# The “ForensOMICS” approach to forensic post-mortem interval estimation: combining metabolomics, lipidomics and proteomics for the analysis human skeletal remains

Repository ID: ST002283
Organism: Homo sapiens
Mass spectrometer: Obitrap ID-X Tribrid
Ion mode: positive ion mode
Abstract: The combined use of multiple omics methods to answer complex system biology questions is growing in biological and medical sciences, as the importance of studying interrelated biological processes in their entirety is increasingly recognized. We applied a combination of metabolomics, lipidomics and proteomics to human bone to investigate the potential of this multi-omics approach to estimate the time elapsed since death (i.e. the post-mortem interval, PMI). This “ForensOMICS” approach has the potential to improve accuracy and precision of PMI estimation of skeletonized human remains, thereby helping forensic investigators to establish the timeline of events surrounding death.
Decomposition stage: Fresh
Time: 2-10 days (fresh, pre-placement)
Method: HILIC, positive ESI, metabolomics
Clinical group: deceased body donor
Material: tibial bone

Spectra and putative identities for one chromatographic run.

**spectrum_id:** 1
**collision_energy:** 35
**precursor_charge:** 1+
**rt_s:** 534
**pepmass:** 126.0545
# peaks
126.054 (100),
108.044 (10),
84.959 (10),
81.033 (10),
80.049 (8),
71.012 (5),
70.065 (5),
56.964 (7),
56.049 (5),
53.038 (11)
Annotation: The ion is C6H8NO2+.
Peak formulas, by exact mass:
53.038: C4H5+ (C2H3NO2 lost)
56.049: C3H6N+ (C3H2O2 lost)
70.065: C4H8N+ (C2O2 lost)
71.012: C3H3O2+ (C3H5N lost)
80.049: C5H6N+ (CH2O2 lost)
81.033: C5H5O+ (CH3NO lost)
108.044: C6H6NO+ (H2O lost)
126.054: precursor

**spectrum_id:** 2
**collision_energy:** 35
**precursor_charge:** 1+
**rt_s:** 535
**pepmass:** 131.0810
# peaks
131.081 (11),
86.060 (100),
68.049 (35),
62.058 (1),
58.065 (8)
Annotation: Likely formula C5H10N2O2 ([M+H]+, ion C5H11N2O2+).
Peak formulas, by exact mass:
58.065: C3H8N+ (C2H3NO2 lost)
68.049: C4H6N+ (CH5NO2 lost)
86.060: C4H8NO+ (CH3NO lost)
131.081: precursor
Chance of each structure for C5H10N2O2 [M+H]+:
0.28 4-hydroxypyrrolidine-2-carboxamide, NC(=O)C1CC(O)CN1
0.03 N-(3-hydroxypyrrolidin-2-yl)formamide, O=CNC1NCCC1O
0.69 other

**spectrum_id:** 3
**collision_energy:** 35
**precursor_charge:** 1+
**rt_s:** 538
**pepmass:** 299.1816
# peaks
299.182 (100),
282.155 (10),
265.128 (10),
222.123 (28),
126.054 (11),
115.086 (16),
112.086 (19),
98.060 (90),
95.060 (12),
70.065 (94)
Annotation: Likely formula C12H22N6O3 ([M+H]+, ion C12H23N6O3+).
Peak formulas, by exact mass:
70.065: C4H8N+
95.060: C5H7N2+
98.060: C5H8NO+
112.086: C5H10N3+ (C7H13N3O3 lost)
115.086: C5H11N2O+ (C7H12N4O2 lost)
126.054: C6H8NO2+ (C6H15N5O lost)
222.123: C11H16N3O2+ (CH7N3O lost)
282.155: C12H20N5O3+ (NH3 lost)
299.182: precursor
Chance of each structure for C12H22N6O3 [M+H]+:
0.09 NC(=O)C(CCCN=C(N)N)NC(=O)CN1CCCC1=O (in silico)
0.05 NC(=O)C(CCCN=C(N)N)NC(=O)C1CCCN1C=O (in silico)
0.86 other

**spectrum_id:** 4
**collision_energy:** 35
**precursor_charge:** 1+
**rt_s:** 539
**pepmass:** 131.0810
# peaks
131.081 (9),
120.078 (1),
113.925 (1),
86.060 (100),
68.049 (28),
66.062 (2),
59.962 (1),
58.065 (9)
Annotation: Likely formula C5H10N2O2 ([M+H]+, ion C5H11N2O2+).
Peak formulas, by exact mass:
58.065: C3H8N+ (C2H3NO2 lost)
68.049: C4H6N+ (CH5NO2 lost)
86.060: C4H8NO+ (CH3NO lost)
131.081: precursor
Chance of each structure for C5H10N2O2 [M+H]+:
0.28 4-hydroxypyrrolidine-2-carboxamide, NC(=O)C1CC(O)CN1
0.03 N-(3-hydroxypyrrolidin-2-yl)formamide, O=CNC1NCCC1O
0.69 other

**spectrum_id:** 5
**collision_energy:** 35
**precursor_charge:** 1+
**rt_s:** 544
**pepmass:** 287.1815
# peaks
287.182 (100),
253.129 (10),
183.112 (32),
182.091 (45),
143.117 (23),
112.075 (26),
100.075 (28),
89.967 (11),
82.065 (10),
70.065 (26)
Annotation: Best ion formula, uncertain: C11H23N6O3+.
Peak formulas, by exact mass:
70.065: C4H8N+
82.065: C5H8N+
100.075: C5H10NO+ (C6H13N5O2 lost)
112.075: C6H10NO+ (C5H13N5O2 lost)
143.117: C7H15N2O+ (C4H8N4O2 lost)
182.091: C8H12N3O2+ (C3H11N3O lost)
183.112: C9H15N2O2+ (C2H8N4O lost)
287.182: precursor

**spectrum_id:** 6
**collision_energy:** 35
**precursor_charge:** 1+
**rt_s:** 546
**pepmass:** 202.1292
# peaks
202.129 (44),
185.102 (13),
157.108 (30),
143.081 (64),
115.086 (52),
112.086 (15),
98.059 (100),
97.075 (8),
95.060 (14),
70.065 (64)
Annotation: Likely formula C7H15N5O2 ([M+H]+, ion C7H16N5O2+). Likely class: Carboxylic acids and derivatives.
Peak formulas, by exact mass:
70.065: C4H8N+ (C3H8N4O2 lost)
95.060: C5H7N2+ (C2H9N3O2 lost)
97.075: C5H9N2+ (C2H7N3O2 lost)
98.059: C5H8NO+ (C2H8N4O lost)
112.086: C5H10N3+ (C2H6N2O2 lost)
115.086: C5H11N2O+ (C2H5N3O lost)
143.081: C6H11N2O2+ (CH5N3 lost)
157.108: C6H13N4O+ (CH3NO lost)
185.102: C7H13N4O2+ (NH3 lost)
202.129: precursor
Chance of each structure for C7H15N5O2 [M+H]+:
0.08 NC(N)=NCCCC(N)C(=O)NC=O (in silico)
0.07 5-(diaminomethylideneamino)-2-formamidopentanamide, NC(=O)C(CCCN=C(N)N)NC=O (in silico)
0.03 2-(diaminomethylideneamino)-5-formamidopentanamide, NC(=O)C(CCCNC=O)N=C(N)N
0.82 other

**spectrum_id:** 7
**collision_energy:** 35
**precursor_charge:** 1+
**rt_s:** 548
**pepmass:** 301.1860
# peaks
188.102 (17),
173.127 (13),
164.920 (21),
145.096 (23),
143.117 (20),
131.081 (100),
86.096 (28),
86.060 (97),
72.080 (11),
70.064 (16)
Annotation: Likely formula C13H24N4O4 ([M+H]+, ion C13H25N4O4+). Likely class: Carboxylic acids and derivatives.
Peak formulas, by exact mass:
70.064: C4H8N+
72.080: C4H10N+
86.060: C4H8NO+
86.096: C5H12N+
131.081: C5H11N2O2+ (C8H14N2O2 lost)
143.117: C7H15N2O+ (C6H10N2O3 lost)
145.096: C6H13N2O2+ (C7H12N2O2 lost)
173.127: C8H17N2O2+ (C5H8N2O2 lost)
188.102: C7H14N3O3+ (C6H11NO lost)
Chance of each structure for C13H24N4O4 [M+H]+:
0.14 CC(C)CC(N)C(=O)NCC(=O)N1CC(O)CC1C(N)=O (in silico)
0.08 CCC(C)C(N)C(=O)NCC(=O)N1CC(O)CC1C(N)=O (in silico)
0.78 other

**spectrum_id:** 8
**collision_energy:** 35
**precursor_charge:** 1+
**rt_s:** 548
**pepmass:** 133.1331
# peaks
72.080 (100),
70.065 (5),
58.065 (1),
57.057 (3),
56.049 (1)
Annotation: The ion is C6H17N2O+.
Peak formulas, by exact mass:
70.065: C4H8N+ (C2H9NO lost)
72.080: C4H10N+ (C2H7NO lost)

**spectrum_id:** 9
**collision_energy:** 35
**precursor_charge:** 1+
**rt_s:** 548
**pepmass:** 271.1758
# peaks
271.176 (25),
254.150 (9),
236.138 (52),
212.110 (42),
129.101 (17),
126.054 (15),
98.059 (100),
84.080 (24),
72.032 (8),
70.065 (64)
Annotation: Likely formula C12H22N4O3 ([M+H]+, ion C12H23N4O3+).
Peak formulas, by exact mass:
70.065: C4H8N+
84.080: C5H10N+ (C7H13N3O3 lost)
98.059: C5H8NO+ (C7H15N3O2 lost)
126.054: C6H8NO2+ (C6H15N3O lost)
129.101: C6H13N2O+ (C6H10N2O2 lost)
236.138: C12H18N3O2+ (H2O + NH3 lost)
271.176: precursor
Chance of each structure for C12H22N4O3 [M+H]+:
0.20 NCCCCC(NC(=O)C1CCCN1C=O)C(N)=O (in silico)
0.80 other

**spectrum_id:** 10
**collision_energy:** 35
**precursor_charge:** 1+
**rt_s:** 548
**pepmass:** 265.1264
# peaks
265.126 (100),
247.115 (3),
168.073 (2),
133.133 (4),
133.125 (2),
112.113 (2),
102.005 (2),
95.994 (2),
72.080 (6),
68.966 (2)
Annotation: Likely formula C10H18N4O3 ([M+Na]+, ion C10H18N4NaO3+). This ion alone may not settle the call.
Peak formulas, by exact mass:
72.080: C4H10N+ (C6H8N3NaO3 lost)
95.994: C3N2O2+•
102.005: C3HN3Na+ (C7H17NO3 lost)
133.133: C6H17N2O+ (C4HN2NaO2 lost)
168.073: C5H11N3NaO2+ (C5H7NO lost)
247.115: C10H16N4NaO2+ (H2O lost)
265.126: precursor

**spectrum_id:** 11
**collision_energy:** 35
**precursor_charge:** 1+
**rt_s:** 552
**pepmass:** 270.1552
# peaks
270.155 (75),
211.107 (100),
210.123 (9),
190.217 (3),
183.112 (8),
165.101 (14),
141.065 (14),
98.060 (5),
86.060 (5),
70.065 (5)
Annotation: Likely formula C11H19N5O3 ([M+H]+, ion C11H20N5O3+). Likely class: Carboxylic acids and derivatives.
Peak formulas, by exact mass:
70.065: C4H8N+
86.060: C4H8NO+ (C7H12N4O2 lost)
98.060: C5H8NO+ (C6H12N4O2 lost)
141.065: C6H9N2O2+ (C5H11N3O lost)
165.101: C9H13N2O+ (C2H7N3O2 lost)
183.112: C9H15N2O2+ (C2H5N3O lost)
210.123: C10H16N3O2+ (CH4N2O lost)
211.107: C10H15N2O3+ (CH5N3 lost)
270.155: precursor
Chance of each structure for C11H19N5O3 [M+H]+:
0.20 N=C(N)NCCCC1NC(=O)C2CC(O)CN2C1=O (in silico)
0.80 other

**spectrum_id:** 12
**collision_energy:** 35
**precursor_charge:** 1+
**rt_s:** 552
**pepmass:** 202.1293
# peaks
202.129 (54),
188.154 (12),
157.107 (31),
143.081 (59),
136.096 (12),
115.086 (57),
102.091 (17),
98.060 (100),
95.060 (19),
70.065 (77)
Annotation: Likely formula C7H15N5O2 ([M+H]+, ion C7H16N5O2+).
Peak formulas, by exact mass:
70.065: C4H8N+ (C3H8N4O2 lost)
95.060: C5H7N2+ (C2H9N3O2 lost)
98.060: C5H8NO+ (C2H8N4O lost)
102.091: C5H12NO+ (C2H4N4O lost)
115.086: C5H11N2O+ (C2H5N3O lost)
143.081: C6H11N2O2+ (CH5N3 lost)
157.107: C6H13N4O+ (CH3NO lost)
202.129: precursor
Chance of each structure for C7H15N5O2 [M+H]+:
0.08 NC(N)=NCCCC(N)C(=O)NC=O (in silico)
0.07 5-(diaminomethylideneamino)-2-formamidopentanamide, NC(=O)C(CCCN=C(N)N)NC=O (in silico)
0.03 2-(diaminomethylideneamino)-5-formamidopentanamide, NC(=O)C(CCCNC=O)N=C(N)N
0.82 other

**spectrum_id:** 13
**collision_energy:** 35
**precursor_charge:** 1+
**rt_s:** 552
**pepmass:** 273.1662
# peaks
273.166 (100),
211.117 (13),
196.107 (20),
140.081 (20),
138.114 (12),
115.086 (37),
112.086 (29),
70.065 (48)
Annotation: Likely formula C10H20N6O3 ([M+H]+, ion C10H21N6O3+).
Peak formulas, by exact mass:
70.065: C4H8N+
112.086: C5H10N3+ (C5H11N3O3 lost)
115.086: C5H11N2O+ (C5H10N4O2 lost)
140.081: C6H10N3O+ (C4H11N3O2 lost)
196.107: C9H14N3O2+ (CH7N3O lost)
211.117: C9H15N4O2+ (CH6N2O lost)
273.166: precursor
Chance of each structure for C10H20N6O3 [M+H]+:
0.17 NC(N)=NCCCC(N)C(=O)NCC(=O)NCC=O
0.13 CC(=O)NC(CCCN=C(N)N)C(=O)NCC(N)=O (in silico)
0.05 NCC(=O)NC(CCCN=C(N)N)C(=O)NCC=O
0.65 other

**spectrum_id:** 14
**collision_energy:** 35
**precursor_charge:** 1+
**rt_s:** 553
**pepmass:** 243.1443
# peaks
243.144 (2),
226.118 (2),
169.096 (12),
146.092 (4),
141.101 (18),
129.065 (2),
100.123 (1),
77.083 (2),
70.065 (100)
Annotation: The ion is C10H19N4O3+.
Peak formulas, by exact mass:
70.065: C4H8N+ (C6H11N3O3 lost)
141.101: C7H13N2O+ (C3H6N2O2 lost)
169.096: C8H13N2O2+ (C2H6N2O lost)
243.144: precursor

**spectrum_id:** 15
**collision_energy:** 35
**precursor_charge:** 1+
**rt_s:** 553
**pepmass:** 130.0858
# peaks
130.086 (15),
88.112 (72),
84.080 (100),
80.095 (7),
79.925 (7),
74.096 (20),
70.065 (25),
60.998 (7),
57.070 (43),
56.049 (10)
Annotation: Likely formula C6H11NO2 ([M+H]+, ion C6H12NO2+).
Peak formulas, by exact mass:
56.049: C3H6N+ (C3H6O2 lost)
57.070: C4H9+ (C2H3NO2 lost)
70.065: C4H8N+ (C2H4O2 lost)
74.096: C4H12N+ (C2O2 lost)
84.080: C5H10N+ (CH2O2 lost)
130.086: precursor
Chance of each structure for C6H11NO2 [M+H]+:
0.04 2-iminohexanoic acid, CCCCC(=N)C(=O)O
0.04 2-imino-3-methylpentanoic acid, CCC(C)C(=N)C(=O)O
0.03 Pipecolic acid, O=C(O)C1CCCCN1
0.89 other

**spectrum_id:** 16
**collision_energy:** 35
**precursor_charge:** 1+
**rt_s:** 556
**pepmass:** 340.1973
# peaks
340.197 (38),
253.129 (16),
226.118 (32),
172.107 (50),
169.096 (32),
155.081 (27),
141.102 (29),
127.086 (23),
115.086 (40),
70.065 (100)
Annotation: Likely formula C15H25N5O4 ([M+H]+, ion C15H26N5O4+). Likely class: Polypeptides.
Peak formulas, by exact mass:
70.065: C4H8N+
115.086: C5H11N2O+
127.086: C6H11N2O+
141.102: C7H13N2O+ (C8H13N3O3 lost)
155.081: C7H11N2O2+ (C8H15N3O2 lost)
169.096: C8H13N2O2+ (C7H13N3O2 lost)
172.107: C7H14N3O2+ (C8H12N2O2 lost)
226.118: C10H16N3O3+ (C5H10N2O lost)
253.129: C11H17N4O3+ (C4H9NO lost)
340.197: precursor
Chance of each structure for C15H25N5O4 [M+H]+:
0.15 CC(NC(=O)C1CCCN1)C(=O)NCC(=O)N1CCCC1C(N)=O (in silico)
0.85 other

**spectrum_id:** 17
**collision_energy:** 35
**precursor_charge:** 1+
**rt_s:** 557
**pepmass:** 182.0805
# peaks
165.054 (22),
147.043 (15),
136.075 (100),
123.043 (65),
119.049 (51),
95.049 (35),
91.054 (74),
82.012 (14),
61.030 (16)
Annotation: Level 2: Tyrosine | C9H11NO3 | [M+H]+ | Oc1ccc(CC(N)C(=O)O)cc1.
Peak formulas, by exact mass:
91.054: C7H7+ (C2H5NO3 lost)
95.049: C6H7O+ (C3H5NO2 lost)
119.049: C8H7O+ (CH5NO2 lost)
123.043: C7H7O2+ (C2H5NO lost)
136.075: C8H10NO+ (CH2O2 lost)
147.043: C9H7O2+ (H2O + NH3 lost)
165.054: C9H9O3+ (NH3 lost)

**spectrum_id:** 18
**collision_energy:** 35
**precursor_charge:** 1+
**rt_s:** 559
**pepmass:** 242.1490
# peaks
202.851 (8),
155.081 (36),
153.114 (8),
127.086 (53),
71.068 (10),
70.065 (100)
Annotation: The ion is C11H20N3O3+.
Peak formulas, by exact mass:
70.065: C4H8N+ (C7H12N2O3 lost)
127.086: C6H11N2O+ (C5H9NO2 lost)
155.081: C7H11N2O2+ (C4H9NO lost)

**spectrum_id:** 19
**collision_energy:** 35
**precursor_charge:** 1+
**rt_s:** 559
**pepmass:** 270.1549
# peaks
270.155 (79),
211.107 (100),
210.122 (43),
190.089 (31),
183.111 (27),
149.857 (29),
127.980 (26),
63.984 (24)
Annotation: Likely formula C11H19N5O3 ([M+H]+, ion C11H20N5O3+).
Peak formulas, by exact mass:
183.111: C9H15N2O2+ (C2H5N3O lost)
210.122: C10H16N3O2+ (CH4N2O lost)
211.107: C10H15N2O3+ (CH5N3 lost)
270.155: precursor

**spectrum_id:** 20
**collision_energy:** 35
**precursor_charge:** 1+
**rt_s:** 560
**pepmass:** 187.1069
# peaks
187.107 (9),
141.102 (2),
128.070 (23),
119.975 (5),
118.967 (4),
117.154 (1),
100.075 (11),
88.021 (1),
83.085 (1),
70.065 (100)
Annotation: Likely formula C8H14N2O3 ([M+H]+, ion C8H15N2O3+).
Peak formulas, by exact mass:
70.065: C4H8N+ (C4H7NO3 lost)
100.075: C5H10NO+ (C3H5NO2 lost)
128.070: C6H10NO2+ (C2H5NO lost)
187.107: precursor
Chance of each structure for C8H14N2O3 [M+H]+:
0.38 H-pro-ala-oh, CC(NC(=O)C1CCCN1)C(=O)O
0.04 Alanyl-proline, CC(N)C(=O)N1CCCC1C(=O)O
0.58 other
